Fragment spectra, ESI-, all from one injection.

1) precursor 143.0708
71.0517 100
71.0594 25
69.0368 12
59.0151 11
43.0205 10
The ion is C7H11O3-. Retention 3.1 min. Energy setting: 30.
Peak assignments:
71.0517 C4H7O- (C3H4O2 lost)
59.0151 C2H3O2- (C5H8O lost)
43.0205 C2H3O-

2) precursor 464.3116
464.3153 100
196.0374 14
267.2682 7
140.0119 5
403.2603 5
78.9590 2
The ion is C23H47NO6P-. Likely class: Glycerophospholipids. May be an in-source fragment. Retention 3.0 min. Energy setting: 30.
Peak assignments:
464.3153 C23H47NO6P- precursor
403.2603 C21H40O5P- (C2H7NO lost)
267.2682 C18H35O-
196.0374 C5H11NO5P-
140.0119 C2H7NO4P-
78.9590 O3P-

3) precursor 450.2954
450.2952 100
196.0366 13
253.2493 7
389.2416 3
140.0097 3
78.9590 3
The ion is C22H45NO6P-. Retention 3.0 min. Energy setting: 30.
Peak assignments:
450.2952 C22H45NO6P- precursor
389.2416 C20H38O5P- (C2H7NO lost)
196.0366 C5H11NO5P-
140.0097 C2H7NO4P-
78.9590 O3P-

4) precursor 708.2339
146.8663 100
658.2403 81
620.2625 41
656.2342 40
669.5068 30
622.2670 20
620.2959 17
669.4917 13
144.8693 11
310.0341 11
Not annotated. Retention 2.9 min. Energy setting: 30.

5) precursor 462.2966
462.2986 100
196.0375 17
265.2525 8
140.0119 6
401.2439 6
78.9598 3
The ion is C23H45NO6P-. Likely class: Glycerophospholipids. Retention 3.0 min. Energy setting: 30.
Peak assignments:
462.2986 C23H45NO6P- precursor
401.2439 C21H38O5P- (C2H7NO lost)
265.2525 C18H33O-
196.0375 C5H11NO5P-
140.0119 C2H7NO4P-
78.9598 O3P-

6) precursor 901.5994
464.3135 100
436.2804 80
The ion is C44H91N2O12P2-. Likely class: Glycerophospholipids. This ion alone may not settle the call. Retention 3.0 min. Energy setting: 30.

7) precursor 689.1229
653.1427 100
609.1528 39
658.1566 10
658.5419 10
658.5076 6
Unknown. Retention 2.8 min. Energy setting: 30.

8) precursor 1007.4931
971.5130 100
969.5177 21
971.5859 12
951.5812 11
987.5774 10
Unknown. Retention 3.0 min. Energy setting: 30.

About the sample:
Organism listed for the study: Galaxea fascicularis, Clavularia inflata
Mass spectrometer: ABI Sciex 6600 TripleTOF
Preparation in this study: Frozen holobiont ground, extracted with methanol/acetonitrile/water (2:2:1), dried, reconstituted in acetonitrile/water; HILIC (BEH Amide) LC-MS/MS on TripleTOF 6600, IDA, positive and negative modes.
Treatment: control (27 °C)
Time: 72 h
Material: whole coral holobiont
Method: HILIC, negative mode
Study: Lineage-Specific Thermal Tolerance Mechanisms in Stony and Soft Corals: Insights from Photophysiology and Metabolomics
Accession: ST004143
